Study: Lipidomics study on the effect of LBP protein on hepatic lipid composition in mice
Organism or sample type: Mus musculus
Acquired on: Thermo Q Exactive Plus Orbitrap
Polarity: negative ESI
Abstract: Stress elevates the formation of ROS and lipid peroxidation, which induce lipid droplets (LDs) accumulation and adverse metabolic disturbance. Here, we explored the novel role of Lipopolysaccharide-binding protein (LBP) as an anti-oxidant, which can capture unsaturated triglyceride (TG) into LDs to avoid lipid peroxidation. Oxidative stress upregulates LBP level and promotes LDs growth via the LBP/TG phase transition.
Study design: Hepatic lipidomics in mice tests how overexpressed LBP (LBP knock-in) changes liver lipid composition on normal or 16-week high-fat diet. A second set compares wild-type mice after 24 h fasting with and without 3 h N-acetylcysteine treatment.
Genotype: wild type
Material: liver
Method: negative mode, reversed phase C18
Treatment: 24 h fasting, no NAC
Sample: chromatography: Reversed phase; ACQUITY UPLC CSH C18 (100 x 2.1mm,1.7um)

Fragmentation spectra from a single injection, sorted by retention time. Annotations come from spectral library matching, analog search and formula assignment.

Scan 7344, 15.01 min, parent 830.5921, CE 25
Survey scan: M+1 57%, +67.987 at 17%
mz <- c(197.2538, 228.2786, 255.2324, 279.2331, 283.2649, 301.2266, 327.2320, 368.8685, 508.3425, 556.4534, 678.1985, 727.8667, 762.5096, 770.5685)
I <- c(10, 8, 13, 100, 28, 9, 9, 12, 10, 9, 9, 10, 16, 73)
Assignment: Fragments are those of a phosphatidylcholine. Mass fits PC 18:0_18:2, C44H84NO8P, as [M+HCOO]-.
Peaks:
- 255.2324 C16H31O2-
- 279.2331 C18H31O2-
- 283.2649 C18H35O2-
- 327.2320 C22H31O2-
- 770.5685 C43H81NO8P- loss of C2H4O2

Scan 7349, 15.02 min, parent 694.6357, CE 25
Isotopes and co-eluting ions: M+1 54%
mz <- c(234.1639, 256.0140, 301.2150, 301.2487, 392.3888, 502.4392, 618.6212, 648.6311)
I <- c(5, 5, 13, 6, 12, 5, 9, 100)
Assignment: Ion formula C43H84NO5-; adduct and structure open. Likely class: Sphingolipids. Estimated probability 1.00.
Peaks:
- 392.3888 C26H50NO-
- 648.6311 C42H82NO3- loss of CH2O2

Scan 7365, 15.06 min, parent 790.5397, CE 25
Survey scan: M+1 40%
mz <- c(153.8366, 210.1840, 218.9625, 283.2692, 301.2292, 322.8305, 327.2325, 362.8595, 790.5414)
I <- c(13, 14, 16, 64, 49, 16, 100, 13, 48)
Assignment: C45H77NO8P-; most likely C45H78NO8P as [M-H]-. No structure assigned. Likely class: Glycerophospholipids. Estimated probability 0.96.
Peaks:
- 327.2325 C22H31O2-
- 790.5414 C45H77NO8P- (precursor)

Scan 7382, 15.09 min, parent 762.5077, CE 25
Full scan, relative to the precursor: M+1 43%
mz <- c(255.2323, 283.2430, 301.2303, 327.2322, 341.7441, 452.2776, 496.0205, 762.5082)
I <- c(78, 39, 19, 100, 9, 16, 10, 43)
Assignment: C43H73NO8P-; most likely C43H74NO8P as [M-H]-. No structure assigned. Likely class: Glycerophospholipids. Estimated probability 0.99.
Peaks:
- 255.2323 C16H31O2-
- 283.2430 C21H31-
- 327.2322 C22H31O2-
- 452.2776 C21H43NO7P-
- 762.5082 C43H73NO8P- (precursor)

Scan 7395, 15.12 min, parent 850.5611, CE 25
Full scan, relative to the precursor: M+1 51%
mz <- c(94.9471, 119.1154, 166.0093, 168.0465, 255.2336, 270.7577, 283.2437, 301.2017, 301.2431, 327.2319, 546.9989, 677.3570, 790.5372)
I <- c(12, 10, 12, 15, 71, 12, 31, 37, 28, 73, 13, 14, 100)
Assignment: Lipid: PC 16:0_22:6 (C46H80NO8P, [M+HCOO]-).
Peaks:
- 255.2336 C16H31O2-
- 283.2437 C21H31-
- 301.2017 C16H29O5-
- 327.2319 C22H31O2-
- 790.5372 C45H77NO8P- loss of C2H4O2

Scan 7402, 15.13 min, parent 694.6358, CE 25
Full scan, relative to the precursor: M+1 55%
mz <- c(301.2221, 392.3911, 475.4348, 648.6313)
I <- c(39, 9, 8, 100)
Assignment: Ion formula C43H84NO5-; adduct and structure open. Likely class: Sphingolipids. Estimated probability 1.00.
Peaks:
- 648.6313 C42H82NO3- loss of CH2O2

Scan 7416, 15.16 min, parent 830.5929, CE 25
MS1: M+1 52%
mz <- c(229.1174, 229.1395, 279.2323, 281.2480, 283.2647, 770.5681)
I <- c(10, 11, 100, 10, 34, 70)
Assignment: PC 18:0_18:2, C44H84NO8P, [M+HCOO]-; phosphatidylcholine by its class-specific fragments. Chain lengths come from the fragments; sn-positions and double-bond positions are open.
Peaks:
- 279.2323 C18H31O2-
- 281.2480 C18H33O2-
- 283.2647 C18H35O2-
- 770.5681 C43H81NO8P- loss of C2H4O2

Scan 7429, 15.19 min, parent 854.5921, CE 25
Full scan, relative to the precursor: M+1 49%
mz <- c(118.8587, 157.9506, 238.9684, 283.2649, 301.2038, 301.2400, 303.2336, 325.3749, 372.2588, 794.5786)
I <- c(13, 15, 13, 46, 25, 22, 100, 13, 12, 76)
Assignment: Lipid PC 38:4 (C46H84NO8P, [M+HCOO]-); chains and positions are not fixed. Estimated probability 0.93.
Peaks:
- 283.2649 C18H35O2-
- 301.2038 C19H27NO2-•
- 301.2400 C20H31NO-•
- 303.2336 C20H31O2-

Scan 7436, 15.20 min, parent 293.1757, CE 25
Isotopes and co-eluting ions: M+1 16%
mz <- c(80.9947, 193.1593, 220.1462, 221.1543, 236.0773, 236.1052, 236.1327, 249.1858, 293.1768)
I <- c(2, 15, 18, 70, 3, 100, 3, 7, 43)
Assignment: Ion formula C17H25O4-; adduct and structure open. Estimated probability 1.00.
Peaks:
- 193.1593 C13H21O- loss of C4H4O3
- 220.1462 C14H20O2-•
- 221.1543 C14H21O2- loss of C3H4O2
- 236.1052 C13H16O4-•
- 249.1858 C16H25O2- loss of CO2
- 293.1768 C17H25O4- (precursor)

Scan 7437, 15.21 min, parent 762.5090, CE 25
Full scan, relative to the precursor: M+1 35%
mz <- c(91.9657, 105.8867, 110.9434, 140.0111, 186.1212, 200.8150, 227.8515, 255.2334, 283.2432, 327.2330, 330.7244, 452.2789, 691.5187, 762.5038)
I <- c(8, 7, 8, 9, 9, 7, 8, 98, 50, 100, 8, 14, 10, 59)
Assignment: PE 16:0_22:6, C43H74NO8P, [M-H]-; phosphatidylethanolamine by its class-specific fragments.
Peaks:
- 140.0111 C2H7NO4P-
- 255.2334 C16H31O2-
- 283.2432 C21H31-
- 327.2330 C22H31O2-
- 762.5038 C43H73NO8P- (precursor)

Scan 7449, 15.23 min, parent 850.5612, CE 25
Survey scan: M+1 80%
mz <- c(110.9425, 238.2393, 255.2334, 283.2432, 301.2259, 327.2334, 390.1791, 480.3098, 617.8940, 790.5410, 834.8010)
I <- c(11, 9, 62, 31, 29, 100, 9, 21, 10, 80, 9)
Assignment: Head-group and chain ions give phosphatidylcholine: PC 16:0_22:6, C46H80NO8P, [M+HCOO]-.
Peaks:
- 255.2334 C16H31O2-
- 283.2432 C21H31-
- 327.2334 C22H31O2-
- 480.3098 C23H47NO7P-

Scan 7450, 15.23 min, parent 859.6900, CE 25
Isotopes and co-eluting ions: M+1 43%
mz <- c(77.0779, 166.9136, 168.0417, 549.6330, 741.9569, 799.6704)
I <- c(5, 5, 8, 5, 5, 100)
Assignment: [M+HCOO]- of SM 42:1;O2, C47H95N2O6P (rule-based lipid annotation). Sum composition; the individual chains are not resolved.
Peaks:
- 549.6330 C39H81-
- 799.6704 C46H92N2O6P- loss of C2H4O2

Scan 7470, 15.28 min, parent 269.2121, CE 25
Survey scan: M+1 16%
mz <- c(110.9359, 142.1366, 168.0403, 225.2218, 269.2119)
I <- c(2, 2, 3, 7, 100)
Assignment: Ion formula C16H29O3-; adduct and structure open. Estimated probability 0.94.
Peaks:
- 225.2218 C15H29O- loss of CO2
- 269.2119 C16H29O3- (precursor)

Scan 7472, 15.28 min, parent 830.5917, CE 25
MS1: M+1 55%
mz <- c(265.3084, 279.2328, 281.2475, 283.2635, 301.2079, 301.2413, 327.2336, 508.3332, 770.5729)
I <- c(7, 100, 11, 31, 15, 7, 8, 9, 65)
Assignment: phosphatidylcholine; PC 36:2; C44H84NO8P; [M+HCOO]-.
Peaks:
- 279.2328 C18H31O2-
- 281.2475 C18H33O2-
- 283.2635 C18H35O2-
- 327.2336 C22H31O2-

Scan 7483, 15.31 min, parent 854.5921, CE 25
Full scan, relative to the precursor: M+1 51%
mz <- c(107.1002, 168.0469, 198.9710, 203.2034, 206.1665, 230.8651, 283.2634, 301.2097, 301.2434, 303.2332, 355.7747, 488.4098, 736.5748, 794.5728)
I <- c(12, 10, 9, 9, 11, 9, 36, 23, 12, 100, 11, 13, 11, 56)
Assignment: Lipid: PC 18:0_20:4 (C46H84NO8P, [M+HCOO]-). Double-bond positions are not determined.
Peaks:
- 206.1665 C14H22O-•
- 283.2634 C18H35O2-
- 303.2332 C20H31O2-
- 488.4098 C31H54NO3-

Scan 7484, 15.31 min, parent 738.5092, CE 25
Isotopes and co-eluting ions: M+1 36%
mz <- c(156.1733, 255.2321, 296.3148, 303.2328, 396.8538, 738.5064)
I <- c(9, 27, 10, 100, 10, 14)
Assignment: Lipid PE 36:4 (C41H74NO8P, [M-H]-); chains and positions are not fixed. Estimated probability 0.93.
Peaks:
- 255.2321 C16H31O2-
- 303.2328 C20H31O2-
- 738.5064 C41H73NO8P- (precursor)

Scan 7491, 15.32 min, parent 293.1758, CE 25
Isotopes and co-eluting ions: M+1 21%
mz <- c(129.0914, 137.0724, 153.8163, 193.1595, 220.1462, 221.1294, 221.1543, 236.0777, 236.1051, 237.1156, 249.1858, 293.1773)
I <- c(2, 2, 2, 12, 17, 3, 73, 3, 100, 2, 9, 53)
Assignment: Ion formula C17H25O4-; adduct and structure open. Estimated probability 1.00.
Peaks:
- 193.1595 C13H21O- loss of C4H4O3
- 220.1462 C14H20O2-•
- 221.1543 C14H21O2- loss of C3H4O2
- 236.1051 C13H16O4-•
- 249.1858 C16H25O2- loss of CO2
- 293.1773 C17H25O4- (precursor)

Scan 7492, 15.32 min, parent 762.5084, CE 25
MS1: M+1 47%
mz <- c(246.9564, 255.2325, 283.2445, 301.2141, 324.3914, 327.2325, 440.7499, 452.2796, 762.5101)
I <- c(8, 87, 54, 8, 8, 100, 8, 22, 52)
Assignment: C43H73NO8P-; most likely C43H74NO8P as [M-H]-. No structure assigned. Likely class: Glycerophospholipids. Estimated probability 1.00.
Peaks:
- 255.2325 C16H31O2-
- 327.2325 C22H31O2-
- 452.2796 C28H38NO4-
- 762.5101 C43H73NO8P- (precursor)

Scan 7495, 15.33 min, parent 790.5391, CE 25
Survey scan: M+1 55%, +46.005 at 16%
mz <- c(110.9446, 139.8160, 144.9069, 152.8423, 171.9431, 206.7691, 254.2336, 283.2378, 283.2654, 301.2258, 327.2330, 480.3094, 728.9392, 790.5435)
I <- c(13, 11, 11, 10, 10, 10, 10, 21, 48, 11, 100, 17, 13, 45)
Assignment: C45H77NO8P-; most likely C45H78NO8P as [M-H]-. No structure assigned. Estimated probability 0.93.
Peaks:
- 327.2330 C22H31O2-
- 480.3094 C23H47NO7P-
- 790.5435 C45H77NO8P- (precursor)

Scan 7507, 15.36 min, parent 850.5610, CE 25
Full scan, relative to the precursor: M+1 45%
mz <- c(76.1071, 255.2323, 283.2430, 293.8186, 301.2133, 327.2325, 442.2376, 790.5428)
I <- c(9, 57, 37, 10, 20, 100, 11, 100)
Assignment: [M+HCOO]- of PC 16:0_22:6, C46H80NO8P (rule-based lipid annotation). Double-bond positions are not determined.
Peaks:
- 255.2323 C16H31O2-
- 283.2430 C21H31-
- 327.2325 C22H31O2-
- 442.2376 C29H32NO3-

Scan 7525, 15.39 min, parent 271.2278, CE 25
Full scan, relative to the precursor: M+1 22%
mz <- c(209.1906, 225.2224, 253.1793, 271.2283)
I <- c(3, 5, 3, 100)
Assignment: Ion formula C16H31O3-; adduct and structure open. Likely class: Fatty Acyls. Estimated probability 0.99.
Peaks:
- 209.1906 C14H25O- loss of C2H6O2
- 225.2224 C15H29O- loss of CH2O2
- 271.2283 C16H31O3- (precursor)

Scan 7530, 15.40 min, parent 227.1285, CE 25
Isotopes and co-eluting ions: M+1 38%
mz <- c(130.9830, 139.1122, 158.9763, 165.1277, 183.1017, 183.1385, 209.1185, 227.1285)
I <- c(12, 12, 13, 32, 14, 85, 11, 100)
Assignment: C12H20O4, seen as [M-H]-: FA 12:2;O2.
Peaks:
- 165.1277 C11H17O- loss of CH2O3
- 183.1385 C11H19O2- loss of CO2
- 209.1185 C12H17O3- loss of H2O
- 227.1285 C12H19O4- (precursor)

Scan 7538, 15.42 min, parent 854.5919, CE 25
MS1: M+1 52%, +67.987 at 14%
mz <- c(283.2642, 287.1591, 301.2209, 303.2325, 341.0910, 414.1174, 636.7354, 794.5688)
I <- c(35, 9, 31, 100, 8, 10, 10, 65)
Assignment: PC 18:0_20:4, C46H84NO8P, [M+HCOO]-; phosphatidylcholine by its class-specific fragments.
Peaks:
- 283.2642 C18H35O2-
- 303.2325 C20H31O2-
- 794.5688 C45H81NO8P- loss of C2H4O2

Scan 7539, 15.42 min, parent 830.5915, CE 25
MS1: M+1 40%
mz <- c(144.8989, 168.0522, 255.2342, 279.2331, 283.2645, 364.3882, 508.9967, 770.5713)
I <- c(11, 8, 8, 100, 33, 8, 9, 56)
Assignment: Level 3: PC 18:0_18:2 | C44H84NO8P | [M+HCOO]-.
Peaks:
- 279.2331 C18H31O2-
- 283.2645 C18H35O2-
- 770.5713 C43H81NO8P- loss of C2H4O2

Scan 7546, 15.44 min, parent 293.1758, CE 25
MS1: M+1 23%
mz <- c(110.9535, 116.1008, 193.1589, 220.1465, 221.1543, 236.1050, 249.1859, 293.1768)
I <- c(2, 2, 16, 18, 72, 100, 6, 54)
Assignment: Ion formula C17H25O4-; adduct and structure open. Estimated probability 1.00.
Peaks:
- 193.1589 C13H21O- loss of C4H4O3
- 220.1465 C14H20O2-•
- 221.1543 C14H21O2- loss of C3H4O2
- 236.1050 C13H16O4-•
- 249.1859 C16H25O2- loss of CO2
- 293.1768 C17H25O4- (precursor)

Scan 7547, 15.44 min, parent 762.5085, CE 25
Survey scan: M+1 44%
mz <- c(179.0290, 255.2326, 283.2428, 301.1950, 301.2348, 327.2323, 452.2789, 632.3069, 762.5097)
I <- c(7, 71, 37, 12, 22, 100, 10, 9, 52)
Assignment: C43H73NO8P-; most likely C43H74NO8P as [M-H]-. No structure assigned. Likely class: Glycerophospholipids. Estimated probability 0.98.
Peaks:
- 255.2326 C16H31O2-
- 283.2428 C21H31-
- 301.1950 C23H25-
- 327.2323 C22H31O2-
- 762.5097 C43H73NO8P- (precursor)

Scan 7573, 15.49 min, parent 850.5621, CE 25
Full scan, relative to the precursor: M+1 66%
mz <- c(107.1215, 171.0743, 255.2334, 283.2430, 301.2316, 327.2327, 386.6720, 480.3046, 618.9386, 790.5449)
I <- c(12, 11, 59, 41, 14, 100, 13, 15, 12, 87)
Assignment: Lipid PC 38:6 (C46H80NO8P, [M+HCOO]-); chains and positions are not fixed. Estimated probability 0.97.
Peaks:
- 255.2334 C16H31O2-
- 283.2430 C21H31-
- 327.2327 C22H31O2-

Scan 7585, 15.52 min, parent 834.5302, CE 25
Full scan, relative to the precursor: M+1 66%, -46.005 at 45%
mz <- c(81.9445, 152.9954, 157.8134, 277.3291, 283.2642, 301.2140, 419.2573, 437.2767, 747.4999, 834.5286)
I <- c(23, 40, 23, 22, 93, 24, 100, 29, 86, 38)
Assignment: Ion formula C46H77NO10P-; adduct and structure open. Likely class: Glycerophospholipids. Estimated probability 1.00.
Peaks:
- 152.9954 C3H6O5P-
- 283.2642 C18H35O2-
- 419.2573 C21H40O6P-
- 437.2767 C24H39NO6-•
- 834.5286 C46H77NO10P- (precursor)

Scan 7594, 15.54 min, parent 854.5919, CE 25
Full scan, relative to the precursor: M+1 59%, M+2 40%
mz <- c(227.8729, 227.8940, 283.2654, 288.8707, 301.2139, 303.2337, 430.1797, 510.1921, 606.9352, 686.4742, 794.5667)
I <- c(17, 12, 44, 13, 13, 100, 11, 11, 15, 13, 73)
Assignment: Head-group and chain ions give phosphatidylcholine: PC 18:0_20:4, C46H84NO8P, [M+HCOO]-.
Peaks:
- 686.4742 C37H69NO8P- loss of C10H16O2

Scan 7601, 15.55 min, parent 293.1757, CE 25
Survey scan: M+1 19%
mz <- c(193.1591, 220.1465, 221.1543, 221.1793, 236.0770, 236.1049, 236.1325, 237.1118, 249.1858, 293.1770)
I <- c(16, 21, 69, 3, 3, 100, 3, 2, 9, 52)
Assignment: Ion formula C17H25O4-; adduct and structure open. Estimated probability 1.00.
Peaks:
- 193.1591 C13H21O- loss of C4H4O3
- 220.1465 C14H20O2-•
- 221.1543 C14H21O2- loss of C3H4O2
- 236.1049 C13H16O4-•
- 249.1858 C16H25O2- loss of CO2
- 293.1770 C17H25O4- (precursor)

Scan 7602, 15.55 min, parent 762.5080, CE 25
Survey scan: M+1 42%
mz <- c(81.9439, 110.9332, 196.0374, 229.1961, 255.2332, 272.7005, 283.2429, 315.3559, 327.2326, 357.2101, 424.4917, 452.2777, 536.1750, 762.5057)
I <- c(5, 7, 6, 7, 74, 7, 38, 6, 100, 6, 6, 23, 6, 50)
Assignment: Level 3: PE 16:0_22:6 | C43H74NO8P | [M-H]-. Double-bond positions are not determined.
Peaks:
- 196.0374 C5H11NO5P-
- 229.1961 C17H25-
- 255.2332 C16H31O2-
- 283.2429 C21H31-
- 327.2326 C22H31O2-
- 452.2777 C21H43NO7P-
- 762.5057 C43H73NO8P- (precursor)

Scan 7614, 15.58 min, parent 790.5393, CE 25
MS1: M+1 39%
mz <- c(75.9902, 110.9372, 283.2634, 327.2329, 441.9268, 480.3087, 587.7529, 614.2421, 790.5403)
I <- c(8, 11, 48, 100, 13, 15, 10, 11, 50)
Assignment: C45H77NO8P-; most likely C45H78NO8P as [M-H]-. No structure assigned. Likely class: Glycerophospholipids. Estimated probability 0.95.
Peaks:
- 283.2634 C18H35O2-
- 327.2329 C22H31O2-
- 480.3087 C23H47NO7P-
- 790.5403 C45H77NO8P- (precursor)

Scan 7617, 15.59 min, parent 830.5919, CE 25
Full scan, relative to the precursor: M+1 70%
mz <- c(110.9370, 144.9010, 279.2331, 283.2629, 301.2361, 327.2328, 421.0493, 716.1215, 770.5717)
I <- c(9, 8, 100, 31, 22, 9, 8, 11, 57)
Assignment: Lipid: PC 18:0_18:2 (C44H84NO8P, [M+HCOO]-).
Peaks:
- 279.2331 C18H31O2-
- 327.2328 C22H31O2-
- 770.5717 C43H81NO8P- loss of C2H4O2
